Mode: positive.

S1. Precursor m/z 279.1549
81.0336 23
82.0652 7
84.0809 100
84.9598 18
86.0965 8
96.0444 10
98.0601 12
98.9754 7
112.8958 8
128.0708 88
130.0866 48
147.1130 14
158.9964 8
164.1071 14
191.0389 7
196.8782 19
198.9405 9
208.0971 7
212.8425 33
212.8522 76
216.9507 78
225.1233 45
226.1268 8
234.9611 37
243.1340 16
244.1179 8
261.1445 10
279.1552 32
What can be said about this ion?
C11H23N2O6+; most likely C11H22N2O6 as [M+H]+. No structure assigned. Retention 0.2 min.
Peak formulas, by exact mass: 279.1552 C11H23N2O6+ (precursor) | 261.1445 C11H21N2O5+ loss of H2O | 244.1179 C11H18NO5+ loss of H2O + NH3 | 243.1340 C11H19N2O4+ loss of 2 H2O | 225.1233 C11H17N2O3+ loss of 3 H2O | 208.0971 C11H14NO3+ loss of H9NO3 | 164.1071 C10H14NO+ | 147.1130 C6H15N2O2+ | 130.0866 C6H12NO2+ | 128.0708 C6H10NO2+ | 98.0601 C5H8NO+ | 96.0444 C5H6NO+ | 86.0965 C5H12N+ | 84.0809 C5H10N+ | 82.0652 C5H8N+ | 81.0336 C5H5O+
Ranked candidates for C11H22N2O6 [M+H]+: NC(CCCCNCC(=O)C(O)C(O)CO)C(=O)O, p=0.44 | NC(CCCCNCC1(O)OCC(O)C1O)C(=O)O, p=0.07 | not listed, p=0.49

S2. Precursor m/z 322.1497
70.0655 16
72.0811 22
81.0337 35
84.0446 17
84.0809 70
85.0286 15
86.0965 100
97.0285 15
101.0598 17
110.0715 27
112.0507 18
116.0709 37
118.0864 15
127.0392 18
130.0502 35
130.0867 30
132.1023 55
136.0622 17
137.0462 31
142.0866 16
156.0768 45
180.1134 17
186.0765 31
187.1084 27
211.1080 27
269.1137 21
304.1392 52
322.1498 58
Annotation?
C13H24NO8+; most likely C13H23NO8 as [M+H]+. No structure assigned. Retention 0.3 min.
Peak formulas, by exact mass: 322.1498 C13H24NO8+ (precursor) | 304.1392 C13H22NO7+ loss of H2O | 186.0765 C8H12NO4+ | 142.0866 C7H12NO2+ | 132.1023 C6H14NO2+ | 130.0867 C6H12NO2+ | 130.0502 C5H8NO3+ | 127.0392 C6H7O3+ | 118.0864 C5H12NO2+ | 116.0709 C5H10NO2+ | 101.0598 C5H9O2+ | 97.0285 C5H5O2+ | 86.0965 C5H12N+ | 85.0286 C4H5O2+ | 84.0809 C5H10N+ | 84.0446 C4H6NO+ | 81.0337 C5H5O+ | 72.0811 C4H10N+ | 70.0655 C4H8N+

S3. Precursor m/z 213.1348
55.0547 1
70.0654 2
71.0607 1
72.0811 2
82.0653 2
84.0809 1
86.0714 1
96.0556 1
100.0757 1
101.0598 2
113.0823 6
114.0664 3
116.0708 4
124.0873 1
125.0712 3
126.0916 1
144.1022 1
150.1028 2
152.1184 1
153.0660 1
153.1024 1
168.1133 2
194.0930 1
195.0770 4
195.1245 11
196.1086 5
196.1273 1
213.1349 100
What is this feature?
C9H17N4O2+; most likely C9H16N4O2 as [M+H]+. No structure assigned. Retention 0.4 min.
Peak formulas, by exact mass: 213.1349 C9H17N4O2+ (precursor) | 196.1086 C9H14N3O2+ loss of NH3 | 195.1245 C9H15N4O+ loss of H2O | 168.1133 C8H14N3O+ loss of CH3NO | 153.1024 C8H13N2O+ loss of CH4N2O | 153.0660 C7H9N2O2+ loss of C2H8N2 | 152.1184 C8H14N3+ loss of CH3NO2 | 150.1028 C8H12N3+ loss of CH5NO2 | 144.1022 C7H14NO2+ loss of C2H3N3 | 126.0916 C7H12NO+ loss of C2H5N3O | 125.0712 C6H9N2O+ loss of C3H8N2O | 124.0873 C6H10N3+ loss of C3H7NO2 | 116.0708 C5H10NO2+ loss of C4H7N3 | 114.0664 C4H8N3O+ loss of C5H9NO | 113.0823 C4H9N4+ | 101.0598 C5H9O2+ | 100.0757 C5H10NO+ | 96.0556 C4H6N3+ | 86.0714 C3H8N3+ | 84.0809 C5H10N+ | 82.0653 C5H8N+ | 72.0811 C4H10N+ | 71.0607 C3H7N2+ | 70.0654 C4H8N+ | 55.0547 C4H7+

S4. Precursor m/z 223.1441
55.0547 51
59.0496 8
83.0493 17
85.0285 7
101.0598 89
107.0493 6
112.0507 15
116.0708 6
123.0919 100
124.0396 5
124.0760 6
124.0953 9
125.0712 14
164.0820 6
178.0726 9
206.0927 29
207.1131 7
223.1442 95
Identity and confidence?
Ion formula C12H19N2O2+; adduct and structure open. Retention 0.4 min.
Peak formulas, by exact mass: 223.1442 C12H19N2O2+ (precursor) | 207.1131 C11H15N2O2+ loss of CH4 | 125.0712 C6H9N2O+ loss of C6H10O | 124.0760 C7H10NO+ loss of C5H9NO | 124.0396 C6H6NO2+ loss of C6H13N | 123.0919 C7H11N2+ | 116.0708 C5H10NO2+ | 107.0493 C7H7O+ | 101.0598 C5H9O2+ | 85.0285 C4H5O2+ | 83.0493 C5H7O+ | 59.0496 C3H7O+ | 55.0547 C4H7+

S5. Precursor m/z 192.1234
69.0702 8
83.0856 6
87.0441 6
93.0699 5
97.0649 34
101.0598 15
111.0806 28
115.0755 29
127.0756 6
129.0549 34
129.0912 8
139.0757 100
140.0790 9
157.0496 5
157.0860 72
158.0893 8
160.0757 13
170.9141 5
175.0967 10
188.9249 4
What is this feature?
C8H18NO4+; most likely C8H14O4 as [M+NH4]+. No structure assigned. Retention 0.5 min.
Peak formulas, by exact mass: 175.0967 C8H15O4+ loss of NH3 | 157.0860 C8H13O3+ loss of H2O + NH3 | 139.0757 C8H11O2+ loss of 2 H2O + NH3 | 129.0912 C7H13O2+ loss of CH5NO2 | 129.0549 C6H9O3+ loss of C2H9NO | 127.0756 C7H11O2+ loss of CH7NO2 | 115.0755 C6H11O2+ loss of C2H7NO2 | 111.0806 C7H11O+ loss of CH7NO3 | 101.0598 C5H9O2+ loss of C3H9NO2 | 97.0649 C6H9O+ loss of C2H9NO3 | 93.0699 C7H9+ loss of CH9NO4 | 87.0441 C4H7O2+ | 83.0856 C6H11+ | 69.0702 C5H9+

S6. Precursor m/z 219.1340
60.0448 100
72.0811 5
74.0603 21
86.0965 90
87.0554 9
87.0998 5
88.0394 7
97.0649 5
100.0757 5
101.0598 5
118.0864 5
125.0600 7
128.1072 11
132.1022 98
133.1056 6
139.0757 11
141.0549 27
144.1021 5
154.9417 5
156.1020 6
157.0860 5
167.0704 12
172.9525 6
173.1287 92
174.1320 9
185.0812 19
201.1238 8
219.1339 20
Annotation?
C9H19N2O4+; most likely C9H18N2O4 as [M+H]+. No structure assigned. Retention 0.5 min.
Peak formulas, by exact mass: 219.1339 C9H19N2O4+ (precursor) | 201.1238 C9H17N2O3+ loss of H2O | 173.1287 C8H17N2O2+ loss of CH2O2 | 157.0860 C8H13O3+ loss of CH6N2O | 156.1020 C8H14NO2+ loss of CH5NO2 | 144.1021 C7H14NO2+ loss of C2H5NO2 | 141.0549 C7H9O3+ loss of C2H10N2O | 139.0757 C8H11O2+ loss of CH8N2O2 | 132.1022 C6H14NO2+ loss of C3H5NO2 | 128.1072 C7H14NO+ loss of C2H5NO3 | 125.0600 C7H9O2+ loss of C2H10N2O2 | 118.0864 C5H12NO2+ | 101.0598 C5H9O2+ | 100.0757 C5H10NO+ | 97.0649 C6H9O+ | 88.0394 C3H6NO2+ | 87.0554 C3H7N2O+ | 86.0965 C5H12N+ | 74.0603 C3H8NO+ | 72.0811 C4H10N+ | 60.0448 C2H6NO+
Ranked candidates for C9H18N2O4 [M+H]+: Ser-Ile, CCC(C)C(NC(=O)C(N)CO)C(=O)O, p=0.06 | Serylleucine, CC(C)CC(NC(=O)C(N)CO)C(=O)O, p=0.05 | not listed, p=0.89

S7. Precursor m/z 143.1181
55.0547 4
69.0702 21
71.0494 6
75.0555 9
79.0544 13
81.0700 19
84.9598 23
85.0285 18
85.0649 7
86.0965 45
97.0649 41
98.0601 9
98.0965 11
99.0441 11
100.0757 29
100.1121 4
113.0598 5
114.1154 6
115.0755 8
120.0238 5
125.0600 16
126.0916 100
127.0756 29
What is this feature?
Ion formula C7H15N2O+; adduct and structure open. Retention 0.6 min.
Peak formulas, by exact mass: 126.0916 C7H12NO+ loss of NH3 | 100.1121 C6H14N+ loss of HNCO | 100.0757 C5H10NO+ loss of C2H5N | 98.0965 C6H12N+ loss of CH3NO | 98.0601 C5H8NO+ loss of C2H7N | 97.0649 C6H9O+ loss of CH6N2 | 86.0965 C5H12N+ loss of C2H3NO | 85.0649 C5H9O+ loss of C2H6N2 | 81.0700 C6H9+ loss of CH6N2O | 79.0544 C6H7+ loss of CH8N2O | 75.0555 C2H7N2O+ loss of C5H8 | 71.0494 C4H7O+ loss of C3H8N2 | 69.0702 C5H9+ loss of C2H6N2O | 55.0547 C4H7+ loss of C3H8N2O

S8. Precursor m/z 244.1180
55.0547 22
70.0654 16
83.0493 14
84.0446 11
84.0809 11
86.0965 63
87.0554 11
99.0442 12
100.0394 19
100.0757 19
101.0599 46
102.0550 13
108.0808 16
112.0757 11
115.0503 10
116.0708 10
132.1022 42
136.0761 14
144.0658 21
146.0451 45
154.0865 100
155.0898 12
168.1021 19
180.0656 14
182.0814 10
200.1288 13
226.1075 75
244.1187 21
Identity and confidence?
Ion formula C11H18NO5+; adduct and structure open. Retention 0.7 min.
Peak formulas, by exact mass: 244.1187 C11H18NO5+ (precursor) | 226.1075 C11H16NO4+ loss of H2O | 200.1288 C10H18NO3+ loss of CO2 | 182.0814 C9H12NO3+ loss of C2H6O2 | 180.0656 C9H10NO3+ loss of C2H8O2 | 168.1021 C9H14NO2+ loss of C2H4O3 | 154.0865 C8H12NO2+ loss of C3H6O3 | 146.0451 C5H8NO4+ loss of C6H10O | 144.0658 C6H10NO3+ | 136.0761 C8H10NO+ | 132.1022 C6H14NO2+ | 116.0708 C5H10NO2+ | 112.0757 C6H10NO+ | 108.0808 C7H10N+ | 102.0550 C4H8NO2+ | 101.0599 C5H9O2+ | 100.0757 C5H10NO+ | 100.0394 C4H6NO2+ | 99.0442 C5H7O2+ | 86.0965 C5H12N+ | 84.0809 C5H10N+ | 84.0446 C4H6NO+ | 83.0493 C5H7O+ | 70.0654 C4H8N+ | 55.0547 C4H7+

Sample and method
Species: Homo sapiens
Mass spectrometer: Q Exactive
Study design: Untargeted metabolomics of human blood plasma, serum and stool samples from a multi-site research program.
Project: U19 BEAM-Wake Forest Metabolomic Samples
Keywords: Serum, Plasma, Fecal
